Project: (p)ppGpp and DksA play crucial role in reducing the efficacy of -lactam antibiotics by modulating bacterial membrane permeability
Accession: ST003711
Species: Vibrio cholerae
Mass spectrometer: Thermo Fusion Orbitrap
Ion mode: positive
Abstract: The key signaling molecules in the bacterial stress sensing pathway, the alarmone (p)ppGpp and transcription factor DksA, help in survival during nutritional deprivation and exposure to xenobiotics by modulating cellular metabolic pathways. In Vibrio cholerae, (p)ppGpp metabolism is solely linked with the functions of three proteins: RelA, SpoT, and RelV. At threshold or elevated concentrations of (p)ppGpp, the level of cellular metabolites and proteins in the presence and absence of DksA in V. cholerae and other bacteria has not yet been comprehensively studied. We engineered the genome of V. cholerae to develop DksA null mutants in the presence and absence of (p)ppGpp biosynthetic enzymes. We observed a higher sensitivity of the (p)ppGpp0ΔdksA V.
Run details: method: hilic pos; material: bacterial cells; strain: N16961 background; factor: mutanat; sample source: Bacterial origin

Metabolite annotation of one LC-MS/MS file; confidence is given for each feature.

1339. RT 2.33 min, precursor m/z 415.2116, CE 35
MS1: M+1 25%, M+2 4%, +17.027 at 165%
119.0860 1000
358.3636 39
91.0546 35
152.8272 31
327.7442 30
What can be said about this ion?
Ion formula C24H31O6+; adduct and structure open. Estimated probability 0.95.
Assigned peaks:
119.0860 = C9H11+
Ranked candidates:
Schizandrin, COc1cc2c(c(OC)c1OC)-c1c(cc(OC)c(OC)c1OC)CC(C)(O)C(C)C2 as [M+H-H2O]+ 0.30
CCc1ccc(C2OC3COC(c4ccc(CC)cc4)OC3C(C(O)CO)O2)cc1 as [M+H]+ 0.04
something else 0.66

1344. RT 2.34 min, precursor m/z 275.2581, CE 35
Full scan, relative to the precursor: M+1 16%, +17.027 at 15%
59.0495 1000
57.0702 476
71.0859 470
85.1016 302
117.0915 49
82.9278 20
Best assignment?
Ion C16H35O3+, likely [M+H]+ of C16H34O3; structure open. Estimated probability 0.98.
Assigned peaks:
57.0702 = C4H9+
59.0495 = C3H7O+
71.0859 = C5H11+
85.1016 = C6H13+
117.0915 = C6H13O2+
Ranked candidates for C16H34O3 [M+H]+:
1-(1-decoxypropan-2-yloxy)propan-2-ol, CCCCCCCCCCOCC(C)OCC(C)O 0.11
CC(C)CCCC(C)CCOCC(C)OCC(C)O (in silico) 0.08
something else 0.81

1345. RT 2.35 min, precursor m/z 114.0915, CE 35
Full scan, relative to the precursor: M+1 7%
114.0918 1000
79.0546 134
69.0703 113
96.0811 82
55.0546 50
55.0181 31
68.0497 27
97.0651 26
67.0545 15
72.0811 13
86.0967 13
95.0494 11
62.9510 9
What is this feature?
Ion formula C6H12NO+; adduct and structure open. Estimated probability 1.00.
Assigned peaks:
55.0181 = C3H3O+ (loss of C3H9N)
55.0546 = C4H7+ (loss of C2H5NO)
67.0545 = C5H7+ (loss of CH5NO)
68.0497 = C4H6N+ (loss of C2H6O)
69.0703 = C5H9+ (loss of CH3NO)
72.0811 = C4H10N+ (loss of C2H2O)
79.0546 = C6H7+ (loss of H2O + NH3)
86.0967 = C5H12N+ (loss of CO)
96.0811 = C6H10N+ (loss of H2O)
97.0651 = C6H9O+ (loss of NH3)
114.0918 = C6H12NO+ precursor

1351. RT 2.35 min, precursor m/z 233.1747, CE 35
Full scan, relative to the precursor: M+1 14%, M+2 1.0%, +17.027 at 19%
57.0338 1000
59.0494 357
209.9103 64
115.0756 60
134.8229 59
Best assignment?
Ion C12H25O4+, likely [M+H]+ of C12H24O4; structure open. Estimated probability 0.92.
Assigned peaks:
57.0338 = C3H5O+
59.0494 = C3H7O+
115.0756 = C6H11O2+

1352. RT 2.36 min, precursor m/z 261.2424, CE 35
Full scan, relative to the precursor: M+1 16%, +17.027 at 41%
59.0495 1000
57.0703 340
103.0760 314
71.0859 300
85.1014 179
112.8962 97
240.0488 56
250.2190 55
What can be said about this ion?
Ion C15H33O3+, likely [M+H]+ of C15H32O3; structure open. Likely class: Organooxygen compounds. Estimated probability 0.97.
Assigned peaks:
57.0703 = C4H9+
59.0495 = C3H7O+
71.0859 = C5H11+
85.1014 = C6H13+
103.0760 = C5H11O2+
Ranked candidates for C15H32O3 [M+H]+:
1-[2-(2-methoxyethoxy)ethoxy]decane, CCCCCCCCCCOCCOCCOC 0.45
something else 0.55
